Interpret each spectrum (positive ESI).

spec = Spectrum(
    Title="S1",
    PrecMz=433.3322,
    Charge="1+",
    data=[(61.0647,55,"C3H9O+"),(70.0424,64),(81.0700,78,"C6H9+"),(85.0649,75,"C5H9O+"),(89.0598,73),(90.9768,77),(92.0024,64),(95.0857,125,"C7H11+"),(102.8682,64),(103.1322,55),(109.1013,81,"C8H13+"),(119.0859,122,"C9H11+"),(120.0116,91),(133.1018,68,"C10H13+"),(136.0398,184),(147.1172,173,"C11H15+"),(161.1328,89,"C12H17+"),(179.0378,162),(188.8824,55),(211.8123,60),(214.1071,56),(222.2823,59),(255.2112,487,"C19H27+"),(271.2050,68),(273.2215,1000,"C19H29O+"),(274.2248,211),(322.7813,65),(392.3148,77),(415.3205,299,"C27H43O3+")]
)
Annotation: Composition C27H45O4+; not identified further. Confidence 1.00. Observed at 5.8 min.

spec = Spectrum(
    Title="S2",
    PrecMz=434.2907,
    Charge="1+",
    data=[(55.0548,47,"C4H7+"),(57.0704,186,"C4H9+"),(67.0546,84,"C5H7+"),(69.0702,124,"C5H9+"),(71.0859,188,"C5H11+"),(81.0701,219,"C6H9+"),(83.0857,154,"C6H11+"),(95.0856,115,"C7H11+"),(97.1013,161,"C7H13+"),(107.0857,42,"C8H11+"),(109.1014,89,"C8H13+"),(111.1171,69,"C8H15+"),(119.0858,36),(121.1015,48,"C9H13+"),(123.1171,107,"C9H15+"),(133.1016,49,"C10H13+"),(136.0397,1000,"C7H6NO2+"),(137.0432,65),(141.1278,125,"C9H17O+"),(147.1172,35),(149.1328,33),(154.0501,253,"C7H8NO3+"),(161.1325,30),(245.2266,54,"C18H29+"),(263.2370,50,"C18H31O+"),(299.2582,65,"C18H35O3+"),(416.2797,95,"C25H38NO4+")]
)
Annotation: Composition C25H40NO5+; not identified further. Confidence 1.00. Observed at 6.0 min.

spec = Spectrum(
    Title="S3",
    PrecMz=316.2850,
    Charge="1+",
    data=[(55.0549,107,"C4H7+"),(57.0704,558,"C4H9+"),(67.0548,166,"C5H7+"),(69.0702,372,"C5H9+"),(71.0859,408,"C5H11+"),(81.0701,381,"C6H9+"),(83.0857,448,"C6H11+"),(95.0856,316,"C7H11+"),(97.0651,104,"C6H9O+"),(97.1014,445,"C7H13+"),(107.0858,155,"C8H11+"),(109.1015,298,"C8H13+"),(111.1173,247,"C8H15+"),(119.0860,151,"C9H11+"),(121.1016,124,"C9H13+"),(123.1172,285,"C9H15+"),(125.1330,93,"C9H17+"),(133.1017,166,"C10H13+"),(137.1331,89,"C10H17+"),(141.1278,497,"C9H17O+"),(149.1331,118,"C11H17+"),(151.1122,84,"C10H15O+"),(161.1327,121,"C12H17+"),(163.1487,94,"C12H19+"),(165.1278,116,"C11H17O+"),(175.1487,98),(179.1436,90),(181.1591,113),(221.9217,79),(245.2264,302,"C18H29+"),(249.9155,112),(253.2530,136,"C17H33O+"),(263.2378,241,"C18H31O+"),(281.2484,253,"C18H33O2+"),(299.2582,1000,"C18H35O3+"),(300.2621,258)]
)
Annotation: C18H38NO3+; most likely C18H34O3 as [M+NH4]+. No structure assigned. Confidence 0.98. Observed at 6.1 min.
Ranked candidates for C18H34O3 [M+NH4]+: 10-Oxooctadecanoic acid, CCCCCCCCC(=O)CCCCCCCCC(=O)O: 30% | FA 18:1+1O, CCCCCCCCC1OC1CCCCCCCC(=O)O: 11% | something else: 59%

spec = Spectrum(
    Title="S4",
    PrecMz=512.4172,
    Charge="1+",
    data=[(81.0701,48,"C6H9+"),(89.0598,1000,"C4H9O2+"),(90.0630,41),(95.0856,65,"C7H11+"),(121.1015,40,"C9H13+"),(133.0863,717,"C6H13O3+"),(134.0895,30),(135.1172,38),(136.0400,32),(155.0107,33),(177.1124,144,"C8H17O4+"),(177.1281,30),(198.9750,57),(239.1496,35),(323.2730,33),(327.2016,336,"C14H31O8+"),(328.2048,73),(340.2935,41),(341.2848,54),(421.2094,44),(494.3270,44)]
)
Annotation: C26H58NO8+; most likely C26H54O8 as [M+NH4]+. No structure assigned. Confidence 0.92. Observed at 5.9 min.
Ranked candidates for C26H54O8 [M+NH4]+: Dodecylheptaglycol, CCCCCCCCCCCCOCCOCCOCCOCCOCCOCCOCCO: 30% | CCCCCCCCCCC(C)OCCOCCOCCOCCOCCOCCOCCO (in silico): 5% | something else: 65%

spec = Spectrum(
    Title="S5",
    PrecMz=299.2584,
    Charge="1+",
    data=[(55.0548,198,"C4H7+"),(57.0704,1000,"C4H9+"),(67.0546,453,"C5H7+"),(69.0703,528,"C5H9+"),(71.0859,957,"C5H11+"),(79.0545,131,"C6H7+"),(81.0701,775,"C6H9+"),(83.0857,528,"C6H11+"),(89.0598,139),(91.0545,82,"C7H7+"),(95.0856,455,"C7H11+"),(97.1013,575,"C7H13+"),(105.0702,78,"C8H9+"),(107.0857,195,"C8H11+"),(109.1014,421,"C8H13+"),(111.1170,273,"C8H15+"),(119.0860,161,"C9H11+"),(121.1015,154,"C9H13+"),(123.1171,472,"C9H15+"),(125.1331,103,"C9H17+"),(133.1016,158,"C10H13+"),(135.1173,106,"C10H15+"),(141.1278,637,"C9H17O+"),(147.1172,134,"C11H15+"),(149.1330,114,"C11H17+"),(151.1123,80,"C10H15O+"),(161.1326,144,"C12H17+"),(163.1486,91,"C12H19+"),(175.1491,94),(179.1438,95),(184.8896,101),(245.2264,248,"C18H29+"),(246.2299,83),(253.2529,172,"C17H33O+"),(263.2371,197,"C18H31O+"),(299.2583,249,"C18H35O3+ precursor")]
)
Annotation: Composition C18H35O3+; not identified further. Confidence 1.00. Observed at 6.1 min.

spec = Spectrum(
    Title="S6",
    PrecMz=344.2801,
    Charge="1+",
    data=[(55.0548,43,"C4H7+"),(57.0705,56,"C4H9+"),(67.0547,61,"C5H7+"),(69.0704,131,"C5H9+"),(76.0396,1000,"C2H6NO2+"),(81.0701,169,"C6H9+"),(83.0858,143,"C6H11+"),(84.0809,46,"C5H10N+"),(86.0968,114,"C5H12N+"),(89.0600,96),(90.9768,52),(91.8896,58),(93.0702,59,"C7H9+"),(95.0859,118,"C7H11+"),(97.1015,151,"C7H13+"),(107.0857,66,"C8H11+"),(109.1015,74,"C8H13+"),(111.1173,100,"C8H15+"),(121.1017,133,"C9H13+"),(123.1174,43,"C9H15+"),(133.1268,34),(135.0444,197,"C8H7O2+"),(135.1174,94,"C10H15+"),(326.2692,176,"C19H36NO3+")]
)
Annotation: Composition C19H38NO4+; not identified further. Likely class: Carboxylic acids and derivatives. Confidence 1.00. Observed at 5.8 min.

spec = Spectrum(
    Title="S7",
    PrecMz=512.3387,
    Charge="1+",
    data=[(81.0701,438,"C6H9+"),(83.0857,176,"C6H11+"),(93.0700,187,"C7H9+"),(95.0856,512,"C7H11+"),(107.0857,356,"C8H11+"),(109.1014,374,"C8H13+"),(121.1015,465,"C9H13+"),(133.1015,251,"C10H13+"),(135.1172,747,"C10H15+"),(136.0397,362,"C7H6NO2+"),(145.1015,155,"C11H13+"),(147.1172,271,"C11H15+"),(149.1328,542,"C11H17+"),(154.0501,439,"C7H8NO3+"),(159.1170,231,"C12H15+"),(161.1326,231,"C12H17+"),(163.1119,157,"C11H15O+"),(163.1483,363,"C12H19+"),(175.1485,185,"C13H19+"),(177.1278,461,"C12H17O+"),(177.1642,201,"C13H21+"),(187.1486,186,"C14H19+"),(189.1642,199,"C14H21+"),(191.1435,182,"C13H19O+"),(203.1799,166,"C15H23+"),(213.1642,156,"C16H21+"),(218.0814,159,"C12H12NO3+"),(227.1796,197,"C17H23+"),(236.0919,450,"C12H14NO4+"),(250.1075,168,"C13H16NO4+"),(323.2736,841,"C24H35+"),(324.2769,229),(341.2842,878,"C24H37O+"),(342.2876,240),(494.3268,1000,"C31H44NO4+"),(495.3304,392)]
)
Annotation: Composition C31H46NO5+; not identified further. Confidence 0.98. Observed at 5.8 min.

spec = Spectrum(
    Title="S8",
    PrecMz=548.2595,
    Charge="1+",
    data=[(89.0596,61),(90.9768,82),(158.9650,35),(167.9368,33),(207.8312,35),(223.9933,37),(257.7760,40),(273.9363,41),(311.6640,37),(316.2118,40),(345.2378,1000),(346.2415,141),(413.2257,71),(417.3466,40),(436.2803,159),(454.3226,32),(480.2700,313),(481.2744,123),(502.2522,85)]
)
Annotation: Not annotated. Observed at 6.0 min.

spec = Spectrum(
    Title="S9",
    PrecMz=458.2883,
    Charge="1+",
    data=[(50.9194,30),(50.9206,37),(59.9918,13),(66.9454,12),(71.0858,25,"C5H11+"),(89.0598,22),(91.8898,20),(95.0858,13),(119.0859,58,"C9H11+"),(121.0653,18,"C8H9O+"),(121.1014,14),(133.0863,27),(148.1794,13),(165.0913,359,"C10H13O2+"),(166.0949,30),(182.9416,14),(183.0058,13),(205.8811,13),(221.1663,15),(223.1557,12),(223.8055,12),(250.2112,17),(315.1803,41,"C17H26NNaO3+•"),(337.7000,14),(359.4098,14),(403.2961,18),(440.2774,44,"C25H39NNaO4+"),(458.2880,1000,"C25H41NNaO5+ precursor")]
)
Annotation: C25H41NNaO5+; most likely C25H41NO5 as [M+Na]+. No structure assigned. Likely class: Benzene and substituted derivatives. Another ion of the same compound would help confirm this. Confidence 0.93. Observed at 5.9 min.

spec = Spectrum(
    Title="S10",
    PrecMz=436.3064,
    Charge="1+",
    data=[(55.0548,74,"C4H7+"),(57.0704,125,"C4H9+"),(67.0546,49,"C5H7+"),(69.0702,194,"C5H9+"),(71.0859,84,"C5H11+"),(81.0701,100,"C6H9+"),(83.0857,179,"C6H11+"),(85.1013,48,"C6H13+"),(93.0700,39),(95.0856,120,"C7H11+"),(97.0649,38),(97.1013,141,"C7H13+"),(107.0857,41,"C8H11+"),(109.1014,71,"C8H13+"),(111.0806,38),(111.1170,66,"C8H15+"),(121.1015,84,"C9H13+"),(135.1172,71,"C10H15+"),(136.0397,532,"C7H6NO2+"),(137.0431,40),(149.1327,53,"C11H17+"),(152.0345,121,"C7H6NO3+"),(154.0501,349,"C7H8NO3+"),(180.0295,44,"C8H6NO4+"),(218.0813,44,"C12H12NO3+"),(222.0764,42,"C11H12NO4+"),(236.0920,64,"C12H14NO4+"),(247.2422,55,"C18H31+"),(250.1075,80,"C13H16NO4+"),(264.1232,61,"C14H18NO4+"),(265.2527,62,"C18H33O+"),(278.1389,49,"C15H20NO4+"),(292.1546,40),(400.2850,61,"C25H38NO3+"),(418.2955,1000,"C25H40NO4+"),(419.2989,306)]
)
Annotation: Composition C25H42NO5+; not identified further. Confidence 1.00. Observed at 5.9 min.

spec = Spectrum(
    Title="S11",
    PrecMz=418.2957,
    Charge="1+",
    data=[(55.0548,156,"C4H7+"),(57.0704,246,"C4H9+"),(67.0546,114,"C5H7+"),(69.0702,372,"C5H9+"),(71.0859,125,"C5H11+"),(81.0701,205,"C6H9+"),(83.0857,307,"C6H11+"),(85.1013,89,"C6H13+"),(93.0700,90,"C7H9+"),(95.0856,219,"C7H11+"),(97.0649,75,"C6H9O+"),(97.1013,253,"C7H13+"),(107.0857,86,"C8H11+"),(108.0446,82,"C6H6NO+"),(109.1014,145,"C8H13+"),(110.0602,74,"C6H8NO+"),(111.0808,71,"C7H11O+"),(111.1170,108,"C8H15+"),(121.1015,143,"C9H13+"),(135.1171,146,"C10H15+"),(136.0398,1000,"C7H6NO2+"),(137.0430,70),(137.0602,91,"C8H9O2+"),(149.1327,69,"C11H17+"),(152.0345,250,"C7H6NO3+"),(154.0501,608,"C7H8NO3+"),(180.0293,76,"C8H6NO4+"),(232.0970,86,"C13H14NO3+"),(236.0920,99,"C12H14NO4+"),(247.2422,81,"C18H31+"),(250.1074,119,"C13H16NO4+"),(264.1234,99,"C14H18NO4+"),(265.2530,74,"C18H33O+"),(278.1388,95,"C15H20NO4+"),(400.2841,71,"C25H38NO3+"),(418.2956,954,"C25H40NO4+ precursor")]
)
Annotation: Composition C25H40NO4+; not identified further. Confidence 1.00. Observed at 5.9 min.

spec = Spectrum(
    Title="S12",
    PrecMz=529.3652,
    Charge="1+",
    data=[(81.0701,199,"C6H9+"),(83.0858,64,"C6H11+"),(91.8893,74),(95.0856,211,"C7H11+"),(107.0858,132,"C8H11+"),(109.1014,133,"C8H13+"),(121.1015,211,"C9H13+"),(123.1172,72,"C9H15+"),(133.1017,96,"C10H13+"),(135.1172,236,"C10H15+"),(136.0397,137,"C7H6NO2+"),(147.1173,91,"C11H15+"),(149.1329,262,"C11H17+"),(154.0502,181,"C7H8NO3+"),(159.1172,63,"C12H15+"),(161.1327,82,"C12H17+"),(163.1481,132,"C12H19+"),(175.1486,68,"C13H19+"),(177.1279,185,"C12H17O+"),(177.1642,83,"C13H21+"),(187.1488,89,"C14H19+"),(189.1643,73,"C14H21+"),(191.1436,90,"C13H19O+"),(215.1797,79,"C16H23+"),(217.1958,74,"C16H25+"),(227.1797,90,"C17H23+"),(236.0918,223,"C12H14NO4+"),(304.1549,76,"C17H22NO4+"),(318.1709,63,"C18H24NO4+"),(323.2737,470,"C24H35+"),(324.2767,126),(341.2843,534,"C24H37O+"),(342.2879,120),(494.3270,1000,"C31H44NO4+"),(495.3300,386),(512.3387,67,"C31H46NO5+")]
)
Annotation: C31H49N2O5+; most likely C31H45NO5 as [M+NH4]+. No structure assigned. Confidence 0.92. Observed at 5.8 min.
Ranked candidates for C31H45NO5 [M+NH4]+: CC(CCC(=O)Nc1ccc(O)c(C(=O)O)c1)C1CCC2C3CCC4CC(O)CCC4(C)C3CCC12C (in silico): 15% | CC(CCC(=O)Nc1ccc(O)c(C(=O)O)c1)C1CCC2C3C(O)CC4CCCCC4(C)C3CCC12C: 6% | something else: 79%

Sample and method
Sample origin: Homo sapiens
Acquired on: Q Exactive
Preparation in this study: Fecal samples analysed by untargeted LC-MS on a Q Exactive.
Material: feces
Clinical group: inflammatory bowel disease
Data set: IBD Stool Samples Metabolomics
Tags: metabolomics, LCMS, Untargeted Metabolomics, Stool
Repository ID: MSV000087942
